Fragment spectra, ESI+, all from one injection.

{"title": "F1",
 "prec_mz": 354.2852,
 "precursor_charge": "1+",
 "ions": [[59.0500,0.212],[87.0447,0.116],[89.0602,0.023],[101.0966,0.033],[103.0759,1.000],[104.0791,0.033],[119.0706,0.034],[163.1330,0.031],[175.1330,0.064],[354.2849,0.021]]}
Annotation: Ion C17H40NO6+, likely [M+NH4]+ of C17H36O6; structure open. Likely class: Organooxygen compounds. (p = 0.95). It comes off at 5.1 min.
Structure candidates for C17H36O6 [M+NH4]+, most likely first: CCCCOCCOCCOCOCCOCCOCCCC 0.42; other 0.58

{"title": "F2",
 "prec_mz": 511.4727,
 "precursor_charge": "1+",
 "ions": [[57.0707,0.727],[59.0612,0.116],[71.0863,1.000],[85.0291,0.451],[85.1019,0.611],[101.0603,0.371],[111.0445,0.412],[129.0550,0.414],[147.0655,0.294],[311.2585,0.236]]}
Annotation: The ion is C32H63O4+. Likely class: Fatty Acyls. (p = 0.92). It comes off at 5.1 min.

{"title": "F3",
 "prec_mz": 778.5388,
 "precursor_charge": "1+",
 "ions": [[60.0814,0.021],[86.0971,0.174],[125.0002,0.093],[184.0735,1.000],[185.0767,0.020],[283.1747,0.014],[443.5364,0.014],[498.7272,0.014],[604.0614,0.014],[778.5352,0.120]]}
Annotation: phosphatidylcholine; PC 36:6; C44H76NO8P; [M+H]+. It comes off at 5.1 min.

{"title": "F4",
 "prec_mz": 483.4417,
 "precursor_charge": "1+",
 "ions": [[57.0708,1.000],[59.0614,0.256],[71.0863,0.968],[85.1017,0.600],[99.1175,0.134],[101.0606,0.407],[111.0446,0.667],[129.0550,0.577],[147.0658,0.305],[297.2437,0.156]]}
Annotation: Ion C30H59O4+, likely [M+H]+ of C30H58O4; structure open. Likely class: Fatty Acyls. (p = 0.98). It comes off at 5.2 min.
Structure candidates for C30H58O4 [M+H]+, most likely first: bis(10-methylundecyl) hexanedioate, CC(C)CCCCCCCCCOC(=O)CCCCC(=O)OCCCCCCCCCC(C)C 0.24; didodecyl hexanedioate, CCCCCCCCCCCCOC(=O)CCCCC(=O)OCCCCCCCCCCCC 0.09; bis(2-ethyldecyl) hexanedioate, CCCCCCCCC(CC)COC(=O)CCCCC(=O)OCC(CC)CCCCCCCC 0.05; bis(2-butyloctyl) hexanedioate, CCCCCCC(CCCC)COC(=O)CCCCC(=O)OCC(CCCC)CCCCCC 0.04; other 0.58

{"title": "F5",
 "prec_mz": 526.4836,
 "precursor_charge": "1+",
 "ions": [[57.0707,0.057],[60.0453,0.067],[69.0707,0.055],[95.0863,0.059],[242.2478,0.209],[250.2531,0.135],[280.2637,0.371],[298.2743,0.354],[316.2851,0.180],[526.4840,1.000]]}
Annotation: The ion is C32H64NO4+. (p = 0.95). It comes off at 5.2 min.

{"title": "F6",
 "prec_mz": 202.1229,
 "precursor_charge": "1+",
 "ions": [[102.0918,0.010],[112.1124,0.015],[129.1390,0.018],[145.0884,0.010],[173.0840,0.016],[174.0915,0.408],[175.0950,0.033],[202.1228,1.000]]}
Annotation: Ion C13H16NO+, likely [M+H]+ of C13H15NO; structure open. Likely class: Quinolines and derivatives. (p = 0.74). It comes off at 5.2 min.
Structure candidates for C13H15NO [M+H]+, most likely first: 6-ethoxy-2,4-dimethylquinoline, CCOc1ccc2nc(C)cc(C)c2c1 0.42; 6-ethoxy-2,3-dimethylquinoline, CCOc1ccc2nc(C)c(C)cc2c1 0.03; other 0.55

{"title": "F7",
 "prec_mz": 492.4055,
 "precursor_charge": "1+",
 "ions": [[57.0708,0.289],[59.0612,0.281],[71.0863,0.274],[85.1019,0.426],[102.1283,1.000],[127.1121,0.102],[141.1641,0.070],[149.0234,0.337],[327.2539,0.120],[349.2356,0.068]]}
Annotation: The ion is C30H54NO4+. Likely class: Benzene and substituted derivatives. (p = 0.97). It comes off at 5.2 min.

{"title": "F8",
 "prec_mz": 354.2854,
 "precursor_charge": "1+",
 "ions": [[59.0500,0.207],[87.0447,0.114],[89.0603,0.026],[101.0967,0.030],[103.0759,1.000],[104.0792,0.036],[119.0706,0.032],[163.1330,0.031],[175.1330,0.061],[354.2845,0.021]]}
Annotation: Ion C17H40NO6+, likely [M+NH4]+ of C17H36O6; structure open. Likely class: Organooxygen compounds. (p = 0.95). It comes off at 5.3 min.
Structure candidates for C17H36O6 [M+NH4]+, most likely first: CCCCOCCOCCOCOCCOCCOCCCC 0.42; other 0.58

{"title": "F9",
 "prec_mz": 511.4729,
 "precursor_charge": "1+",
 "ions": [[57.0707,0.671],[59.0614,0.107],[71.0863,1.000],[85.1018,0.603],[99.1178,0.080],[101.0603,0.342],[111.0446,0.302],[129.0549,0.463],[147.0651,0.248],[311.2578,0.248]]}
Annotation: The ion is C32H63O4+. Likely class: Fatty Acyls. (p = 0.99). It comes off at 5.3 min.

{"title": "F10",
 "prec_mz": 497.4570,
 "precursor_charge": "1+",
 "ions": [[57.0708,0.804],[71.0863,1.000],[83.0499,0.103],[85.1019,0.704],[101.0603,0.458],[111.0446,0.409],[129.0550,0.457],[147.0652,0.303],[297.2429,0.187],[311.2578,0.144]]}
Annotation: The ion is C31H61O4+. Likely class: Fatty Acyls. (p = 0.99). It comes off at 5.3 min.

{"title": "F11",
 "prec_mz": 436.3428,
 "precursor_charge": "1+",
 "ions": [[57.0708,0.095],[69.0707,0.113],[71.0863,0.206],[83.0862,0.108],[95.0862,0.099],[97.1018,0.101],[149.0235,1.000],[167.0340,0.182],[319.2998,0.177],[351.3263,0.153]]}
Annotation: Ion C26H46NO4+, likely [M+NH4]+ of C26H42O4; structure open. Likely class: Benzene and substituted derivatives. (p = 0.97). It comes off at 5.3 min.
Structure candidates for C26H42O4 [M+NH4]+, most likely first: bis(3,5,5-trimethylhexyl) benzene-1,4-dicarboxylate, CC(CCOC(=O)c1ccc(C(=O)OCCC(C)CC(C)(C)C)cc1)CC(C)(C)C 0.06; bis(3,5,5-trimethylhexyl) benzene-1,3-dicarboxylate, CC(CCOC(=O)c1cccc(C(=O)OCCC(C)CC(C)(C)C)c1)CC(C)(C)C 0.04; 4-O-decan-2-yl 1-O-octyl benzene-1,4-dicarboxylate, CCCCCCCCOC(=O)c1ccc(C(=O)OC(C)CCCCCCCC)cc1 0.04; other 0.86

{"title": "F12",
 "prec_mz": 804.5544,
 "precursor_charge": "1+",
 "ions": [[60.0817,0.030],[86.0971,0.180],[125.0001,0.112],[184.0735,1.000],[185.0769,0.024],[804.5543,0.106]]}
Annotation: PC 38:7, C46H78NO8P, [M+H]+; phosphatidylcholine by its class-specific fragments. It comes off at 5.3 min.

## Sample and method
Species: Homo sapiens
Study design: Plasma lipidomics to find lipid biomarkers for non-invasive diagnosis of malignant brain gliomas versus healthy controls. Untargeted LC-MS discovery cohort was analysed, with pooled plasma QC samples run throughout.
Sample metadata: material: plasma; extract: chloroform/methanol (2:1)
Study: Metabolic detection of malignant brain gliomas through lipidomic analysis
